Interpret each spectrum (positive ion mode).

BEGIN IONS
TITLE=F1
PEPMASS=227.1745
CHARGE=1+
227.1749 100 precursor
209.1643 45 C12H21N2O+
195.1183 3
100.1119 76 C6H14N+
END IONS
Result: Ion formula C12H23N2O2+; adduct and structure open. (p = 1.00). Retention time: 3.9 min.

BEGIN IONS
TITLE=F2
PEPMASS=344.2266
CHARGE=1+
327.2006 32 C14H31O8+
327.0373 4
299.1319 4
283.1763 6
239.1505 4
221.1377 5
183.1001 4
177.1111 25 C8H17O4+ (piece *CCOCCOCCOCCO)
144.1017 8
133.0854 100 C6H13O3+ (piece *CCOCCOCCO)
END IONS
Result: C14H30O8, seen as [M+NH4]+; assigned to heptaethylene glycol, OCCOCCOCCOCCOCCOCCOCCO. Class: Organooxygen compounds. (p = 0.98). Retention time: 3.9 min.
Ranked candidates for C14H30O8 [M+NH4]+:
- heptaethylene glycol, OCCOCCOCCOCCOCCOCCOCCO: 98%
- other: 2%

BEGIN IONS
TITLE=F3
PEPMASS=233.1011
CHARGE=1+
215.1423 4
191.0910 9 C8H15O5+
173.1318 3
173.0802 8 C8H13O4+
117.0543 100 C5H9O3+
113.0595 7 C6H9O2+
END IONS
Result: Ion formula C10H17O6+; adduct and structure open. (p = 1.00). Retention time: 4.0 min.

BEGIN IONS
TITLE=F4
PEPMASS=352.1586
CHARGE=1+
275.1117 34 C12H19O7+
159.0648 100 C7H11O4+
END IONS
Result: Likely formula C14H22O9 ([M+NH4]+, ion C14H26NO9+). (p = 1.00). Retention time: 4.5 min.
Ranked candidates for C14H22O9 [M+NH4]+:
- [2-acetyloxy-3-(2,3-diacetyloxypropoxy)propyl] acetate, CC(=O)OCC(COCC(COC(C)=O)OC(C)=O)OC(C)=O: 45%
- CC(=O)OCC(COC(C)=O)OC(COC(C)=O)COC(C)=O: 13%
- CC(=O)OCC(COC(C)=O)OCC(COC(C)=O)OC(C)=O: 9%
- other: 33%

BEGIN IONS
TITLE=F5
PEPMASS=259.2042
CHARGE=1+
259.2048 100 precursor
241.1943 10 C18H25+
185.1316 3 C14H17+
175.1474 5 C13H19+
171.1159 3 C13H15+
161.1318 5 C12H17+
159.1162 4 C12H15+
147.1163 4 C11H15+
145.1004 3 C11H13+
133.1007 3 C10H13+
END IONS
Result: Ion formula C18H27O+; adduct and structure open. (p = 1.00). Retention time: 8.7 min.

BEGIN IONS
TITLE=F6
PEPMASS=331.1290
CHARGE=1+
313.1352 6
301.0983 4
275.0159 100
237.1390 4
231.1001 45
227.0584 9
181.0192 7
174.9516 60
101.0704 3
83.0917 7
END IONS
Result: Not annotated. Retention time: 8.9 min.

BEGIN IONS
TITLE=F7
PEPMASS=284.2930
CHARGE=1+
267.2686 100 C18H35O+
249.3001 25
241.2332 8
239.2049 7
223.0094 12
201.2408 13
199.0139 6
186.8905 8
183.1036 7
159.0893 10
END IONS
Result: Ion formula C18H38NO+; adduct and structure open. (p = 0.98). Retention time: 10.6 min.

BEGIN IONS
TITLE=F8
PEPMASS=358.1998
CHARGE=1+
334.2282 4
291.8434 4
288.0070 5
228.9456 4
181.0659 4
149.0229 100 C8H5O3+
91.0541 90 C7H7+
END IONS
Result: Ion formula C21H28NO4+; adduct and structure open. (p = 0.93). Retention time: 12.2 min.

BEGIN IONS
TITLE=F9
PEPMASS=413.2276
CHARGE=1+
313.1402 29 C12H26O7P+
257.0776 12 C8H18O7P+
239.0673 4 C8H16O6P+
213.0516 60 C6H14O6P+
183.0049 10 C4H8O6P+
156.9892 100 C2H6O6P+
138.9788 16 C2H4O5P+
124.9996 9 C2H6O4P+
110.9840 3
101.0960 10 C6H13O+
END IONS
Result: Likely formula C18H37O8P ([M+H]+, ion C18H38O8P+). (p = 0.94). Retention time: 12.5 min.
Ranked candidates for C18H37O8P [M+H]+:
- CCCCOCCOP(=O)(OCCOCCCC)OCC(=O)OCCCC (in silico): 17%
- other: 83%

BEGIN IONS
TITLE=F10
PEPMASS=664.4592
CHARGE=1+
277.2153 85 C18H29O2+
259.2047 7 C18H27O+
233.1892 47 C16H25O+
209.1163 8 C12H17O3+
177.1115 25 C8H17O4+
165.0905 30 C10H13O2+
147.0799 14 C10H11O+
133.0854 100 C6H13O3+
131.0700 8 C6H11O3+
121.0644 23 C8H9O+
END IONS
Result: Likely formula C34H62O11 ([M+NH4]+, ion C34H66NO11+). Class: Benzene and substituted derivatives. (p = 0.97). Retention time: 12.7 min.
Ranked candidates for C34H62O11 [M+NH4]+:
- Oxtoxynol-10, CC(C)(C)CC(C)(C)c1ccc(OCCOCCOCCOCCOCCOCCOCCOCCOCCOCCO)cc1: 47%
- CCCCCCCCc1ccc(OCCOCCOCCOCCOCCOCCOCCOCCOCCOCCO)cc1: 9%
- CCCCCC(C)(C)c1ccc(OCCOCCOCCOCCOCCOCCOCCOCCOCCOCCO)cc1: 3%
- other: 41%

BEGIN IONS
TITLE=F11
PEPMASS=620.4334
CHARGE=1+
321.2411 9 C20H33O3+
277.2154 82 C18H29O2+
233.1893 41 C16H25O+
209.1164 12 C12H17O3+
191.1059 7 C12H15O2+
177.1114 25 C8H17O4+
165.0905 29 C10H13O2+
147.0799 15 C10H11O+
133.0855 100 C6H13O3+
121.0644 22 C8H9O+
END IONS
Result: Likely formula C32H58O10 ([M+NH4]+, ion C32H62NO10+). Class: Benzene and substituted derivatives. (p = 1.00). Retention time: 12.7 min.
Ranked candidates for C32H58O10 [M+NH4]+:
- Igepal CA, CC(C)(C)CC(C)(C)c1ccc(OCCOCCOCCOCCOCCOCCOCCOCCOCCO)cc1: 44%
- CCCCCCCCc1ccc(OCCOCCOCCOCCOCCOCCOCCOCCOCCO)cc1: 14%
- other: 42%

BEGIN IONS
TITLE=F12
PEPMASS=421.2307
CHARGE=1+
421.2315 100 precursor
321.1429 65 C12H27NaO6P+
221.0543 17 C6H15NaO5P+
203.0437 7 C6H13NaO4P+
146.9814 39 C2H5NaO4P+
END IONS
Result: Likely formula C18H39O7P ([M+Na]+, ion C18H39NaO7P+). Class: Organic phosphoric acids and derivatives. (p = 1.00). Retention time: 13.5 min.
Ranked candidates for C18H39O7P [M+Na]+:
- Tri(butoxyethyl)phosphate, CCCCOCCOP(=O)(OCCOCCCC)OCCOCCCC: 17%
- other: 83%

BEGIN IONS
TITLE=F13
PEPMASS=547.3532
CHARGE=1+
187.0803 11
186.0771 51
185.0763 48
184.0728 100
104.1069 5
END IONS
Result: Not annotated. Retention time: 14.3 min.

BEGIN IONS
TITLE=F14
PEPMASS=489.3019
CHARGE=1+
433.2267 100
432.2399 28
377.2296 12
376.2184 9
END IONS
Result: Unassigned. Retention time: 15.2 min.

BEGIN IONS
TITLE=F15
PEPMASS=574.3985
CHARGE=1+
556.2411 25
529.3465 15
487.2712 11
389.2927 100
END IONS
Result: Unassigned. Retention time: 15.3 min.

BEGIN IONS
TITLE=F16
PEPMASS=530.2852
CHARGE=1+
389.2663 88 C24H37O4+
359.2050 17
291.2309 12 C19H31O2+
269.2252 18 C20H29+
203.1786 29 C15H23+
157.0490 23 C7H9O4+
133.1007 11 C10H13+
133.0854 18 C6H13O3+
119.0851 17 C9H11+
103.0387 100 C4H7O3+
END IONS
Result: Likely formula C26H44NO8P ([M+H]+, ion C26H45NO8P+). Class: Glycerophospholipids. (p = 0.97). Retention time: 16.0 min.
Ranked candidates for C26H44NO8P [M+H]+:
- CCCCCC=CCC=CCC=CCC=CCCCC(=O)OCC(COP(=O)(O)OCCN)OC=O (in silico): 7%
- CCCCCC=CCC=CCC=CCC=CCCCC(=O)OC(COC=O)COP(=O)(O)OCCN (in silico): 6%
- other: 87%

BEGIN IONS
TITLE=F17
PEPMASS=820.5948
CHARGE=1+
184.0725 6
177.1115 24 C8H17O4+
133.0854 100 C6H13O3+
131.0699 7 C6H11O3+
117.0906 19 C6H13O2+
97.1010 5 C7H13+
END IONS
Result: Likely formula C40H82O15 ([M+NH4]+, ion C40H86NO15+). Class: Organooxygen compounds. (p = 0.96). Retention time: 16.1 min.
Ranked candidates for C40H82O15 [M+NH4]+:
- CCCCCCCCCCCCOCCOCCOCCOCCOCCOCCOCCOCCOCCOCCOCCOCCOCCOCCO: 45%
- other: 55%

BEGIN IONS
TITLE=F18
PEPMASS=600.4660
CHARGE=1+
177.1116 20 C8H17O4+
133.0855 100 C6H13O3+
117.0907 12 C6H13O2+
111.1165 4 C8H15+
97.1009 4 C7H13+
END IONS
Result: [M+NH4]+ of C30H62O10: Polidocanol, CCCCCCCCCCCCOCCOCCOCCOCCOCCOCCOCCOCCOCCO, or an isomer much like it. Class: Organooxygen compounds. (p = 0.91). Retention time: 17.2 min.
Ranked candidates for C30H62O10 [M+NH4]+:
- Polidocanol, CCCCCCCCCCCCOCCOCCOCCOCCOCCOCCOCCOCCOCCO: 91%
- other: 9%

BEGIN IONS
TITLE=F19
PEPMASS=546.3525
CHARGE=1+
546.3537 15 precursor
528.3436 8 C28H51NO6P+
184.0728 100 C5H15NO4P+
104.1068 52 C5H14NO+
END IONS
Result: Lipid: LPC 20:3 (C28H52NO7P, [M+H]+). Retention time: 17.3 min.

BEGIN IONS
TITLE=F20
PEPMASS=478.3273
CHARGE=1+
478.3290 100 precursor
420.2586 3
419.2553 18 C21H40O6P+
283.2632 1
239.2368 1
184.0731 2 C5H15NO4P+
181.0258 2 C5H10O5P+
163.0153 5 C5H8O4P+
124.9997 3 C2H6O4P+
END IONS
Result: Ion formula C24H49NO6P+; adduct and structure open. Class: Glycerophospholipids. (p = 0.99). Retention time: 17.7 min.

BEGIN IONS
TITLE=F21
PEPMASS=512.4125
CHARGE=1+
327.2004 9 C14H31O8+
257.2464 4 C16H33O2+
239.1483 3
221.1377 3
177.1115 26 C8H17O4+
169.1945 3
133.0855 100 C6H13O3+
117.0906 7 C6H13O2+
111.1166 4 C8H15+
97.1009 4
END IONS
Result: Likely formula C26H54O8 ([M+NH4]+, ion C26H58NO8+). Class: Organooxygen compounds. (p = 0.93). Retention time: 18.0 min.
Ranked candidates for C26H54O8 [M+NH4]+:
- Dodecylheptaglycol, CCCCCCCCCCCCOCCOCCOCCOCCOCCOCCOCCO: 38%
- CCCCCCCCCCC(C)OCCOCCOCCOCCOCCOCCOCCO (in silico): 4%
- CCCCCCCC(CCCC)OCCOCCOCCOCCOCCOCCOCCO: 4%
- other: 54%

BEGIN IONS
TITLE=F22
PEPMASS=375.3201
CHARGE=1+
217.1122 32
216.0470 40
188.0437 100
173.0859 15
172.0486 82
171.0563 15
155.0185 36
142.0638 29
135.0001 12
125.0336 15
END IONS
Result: No confident match or formula. Retention time: 18.3 min.

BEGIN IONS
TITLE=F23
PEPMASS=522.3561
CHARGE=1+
522.3538 14 precursor
504.3436 8 C26H51NO6P+
364.2595 4 C18H39NO4P+
184.0727 100 C5H15NO4P+
159.0647 10 C7H11O4+
104.1067 45 C5H14NO+
END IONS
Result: Ion formula C26H53NO7P+; adduct and structure open. Class: Glycerophospholipids. (p = 1.00). Retention time: 19.7 min.

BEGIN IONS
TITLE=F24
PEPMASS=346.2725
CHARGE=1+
346.2731 100 precursor
298.3106 22
145.1009 21 C11H13+
131.0846 24 C10H11+
121.1007 17 C9H13+
119.0854 26 C9H11+
117.0698 19 C9H9+
107.0850 24 C8H11+
95.0854 18 C7H11+
93.0696 30 C7H9+
END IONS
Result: Ion formula C22H36NO2+; adduct and structure open. (p = 1.00). Retention time: 20.0 min.

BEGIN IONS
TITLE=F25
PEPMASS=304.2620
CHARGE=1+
287.2363 100 C20H31O+
269.2257 34 C20H29+
259.2413 12 C19H31+
245.2260 19 C18H29+
203.1788 29 C15H23+
189.1629 20 C14H21+
175.1475 16 C13H19+
163.1481 10 C12H19+
135.1163 10 C10H15+
121.1011 10 C9H13+
END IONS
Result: Ion formula C20H34NO+; adduct and structure open. (p = 1.00). Retention time: 20.5 min.

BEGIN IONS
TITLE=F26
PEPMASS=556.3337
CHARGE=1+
539.9218 28
538.5847 86
537.4402 31
500.2165 49
475.3560 28
452.2498 26
415.3209 100 C27H43O3+
375.4300 27
319.9486 30
293.1662 23
END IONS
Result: Fragments are those of a lysophosphatidylethanolamine. Mass fits LPE 24:5, C29H50NO7P, as [M+H]+. Double-bond position and branching are not determined. Retention time: 20.9 min.

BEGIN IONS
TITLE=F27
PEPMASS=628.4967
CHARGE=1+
285.2779 3 C18H37O2+
177.1116 26 C8H17O4+
133.0855 100 C6H13O3+
131.0699 3 C6H11O3+
117.0906 10 C6H13O2+
111.1166 4 C8H15+
97.1010 6 C7H13+
END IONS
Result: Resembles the [M+NH4]+ spectrum of Polidocanol (CCCCCCCCCCCCOCCOCCOCCOCCOCCOCCOCCOCCOCCO, m/z 600.4681); the precursor differs by +C2H4. Likely C32H66O10, observed as [M+NH4]+. Most simply C2H4 more (chain two carbons longer, or two methyls), position undetermined. The link is tentative. Retention time: 21.8 min.

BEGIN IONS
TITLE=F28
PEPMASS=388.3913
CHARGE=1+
388.3929 29 precursor
270.3150 4
268.2994 25 C18H38N+
119.0853 100 C9H11+
END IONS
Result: Ion formula C27H50N+; adduct and structure open. Class: Benzene and substituted derivatives. (p = 1.00). Retention time: 23.0 min.

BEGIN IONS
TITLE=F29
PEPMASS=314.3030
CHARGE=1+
314.3044 63 precursor
283.2625 100 C18H35O2+
END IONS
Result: Ion formula C19H40NO2+; adduct and structure open. (p = 1.00). Retention time: 23.3 min.

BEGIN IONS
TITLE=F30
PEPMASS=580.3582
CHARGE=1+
439.3409 100 C26H47O5+
395.3146 22 C24H43O4+
341.3039 9 C21H41O3+
184.0729 10 C5H15NO4P+
173.0803 15 C8H13O4+
124.0754 15 C7H10NO+
109.1010 12 C8H13+
99.0439 36 C5H7O2+
97.1010 10 C7H13+
95.0854 17 C7H11+
END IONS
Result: Ion formula C28H55NO9P+; adduct and structure open. Class: Glycerophospholipids. (p = 0.99). Retention time: 23.4 min.

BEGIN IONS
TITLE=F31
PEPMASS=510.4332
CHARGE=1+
283.1743 17 C12H27O7+
239.1481 6 C10H23O6+
195.1219 6 C8H19O5+
184.0729 4
177.1116 25
167.9792 11
133.0855 100
117.0907 5 C6H13O2+
104.1068 10
97.1010 6 C7H13+
END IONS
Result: Likely formula C27H56O7 ([M+NH4]+, ion C27H60NO7+). Class: Organooxygen compounds. (p = 0.99). Retention time: 25.3 min.
Ranked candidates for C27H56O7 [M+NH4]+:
- CCCCCCCCCCCCCCCOCCOCCOCCOCCOCCOCCO: 45%
- other: 55%

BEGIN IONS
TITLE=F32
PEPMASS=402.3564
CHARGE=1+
402.3575 67 precursor
384.3473 4 C23H46NO3+
269.2469 76 C17H33O2+
174.1485 100 C9H20NO2+
156.1380 18 C9H18NO+
116.1068 3
98.0963 4 C6H12N+
END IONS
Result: Likely formula C23H47NO4 ([M+H]+, ion C23H48NO4+). (p = 0.98). Retention time: 26.0 min.

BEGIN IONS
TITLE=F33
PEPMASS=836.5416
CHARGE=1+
793.4573 9
777.4636 18
749.4977 4
713.4924 4
695.4822 29 C36H72O10P+
653.4728 100 C34H70O9P+
651.5333 15
341.3040 11 C21H41O3+
184.0727 66 C5H15NO4P+
95.0853 4 C7H11+
END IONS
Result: [M+H]+ of PS 40:6, C46H78NO10P. (p = 0.91). Retention time: 31.1 min.

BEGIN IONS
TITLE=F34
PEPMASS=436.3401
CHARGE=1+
309.1080 6
268.2861 7
196.9861 6
188.8879 6
167.0343 12 C8H7O4+
161.0955 5 C11H13O+
149.0229 100 C8H5O3+
146.9439 5
122.8855 6
98.9837 12
END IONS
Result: Ion formula C26H46NO4+; adduct and structure open. Class: Benzene and substituted derivatives. (p = 0.95). Retention time: 31.6 min.
Ranked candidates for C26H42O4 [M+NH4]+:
- Dinonyl phthalate, CCCCCCCCCOC(=O)c1ccccc1C(=O)OCCCCCCCCC: 16%
- 2-octadecoxycarbonylbenzoic acid, CCCCCCCCCCCCCCCCCCOC(=O)c1ccccc1C(=O)O: 8%
- bis(2-ethylheptyl) benzene-1,2-dicarboxylate, CCCCCC(CC)COC(=O)c1ccccc1C(=O)OCC(CC)CCCCC: 5%
- Octyl decyl phthalate, CCCCCCCCCCOC(=O)c1ccccc1C(=O)OCCCCCCCC: 5%
- 2-(2-methylheptadecan-4-yloxycarbonyl)benzoic acid, CCCCCCCCCCCCCC(CC(C)C)OC(=O)c1ccccc1C(=O)O: 4%
- other: 62%

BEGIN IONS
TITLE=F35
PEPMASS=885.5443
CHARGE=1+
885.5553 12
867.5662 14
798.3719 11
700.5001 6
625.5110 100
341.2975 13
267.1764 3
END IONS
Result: Likely formula C47H81O13P ([M+H]+, ion C47H82O13P+). Class: Glycerophospholipids. (p = 0.93). Retention time: 34.2 min.

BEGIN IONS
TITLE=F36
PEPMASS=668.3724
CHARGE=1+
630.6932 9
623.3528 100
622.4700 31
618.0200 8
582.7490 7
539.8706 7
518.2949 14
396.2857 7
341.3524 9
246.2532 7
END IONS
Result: No annotation. Retention time: 36.1 min.

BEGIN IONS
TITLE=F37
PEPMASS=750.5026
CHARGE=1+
609.4853 100 C40H65O4+
341.3034 58 C21H41O3+
227.1788 22 C17H23+
184.0727 86 C5H15NO4P+
171.1162 19 C13H15+
159.1163 24 C12H15+
131.0850 22 C10H11+
117.0695 21 C9H9+
105.0696 20 C8H9+
95.0853 19 C7H11+
END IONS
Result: Ion formula C42H73NO8P+; adduct and structure open. Class: Glycerophospholipids. (p = 1.00). Retention time: 37.6 min.

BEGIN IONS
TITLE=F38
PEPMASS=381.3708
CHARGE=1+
381.3716 100 precursor
345.3509 2 C25H45+
151.1476 2 C11H19+
137.1319 3 C10H17+
135.1165 3 C10H15+
123.1164 6 C9H15+
111.1165 5 C8H15+
109.1008 11 C8H13+
97.1009 10 C7H13+
95.0853 10 C7H11+
END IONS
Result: Likely formula C25H48O2 ([M+H]+, ion C25H49O2+). (p = 0.83). Retention time: 37.6 min.

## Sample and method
Species: Mus musculus
Instrument: LTQ Orbitrap Velos
Time: 2 days
Method: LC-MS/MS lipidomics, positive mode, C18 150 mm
Strain: C57BL/6J
Material: brain cortex
Treatment: mock (PBS)
Extract: MPLEx chloroform/methanol, lipid phase
Data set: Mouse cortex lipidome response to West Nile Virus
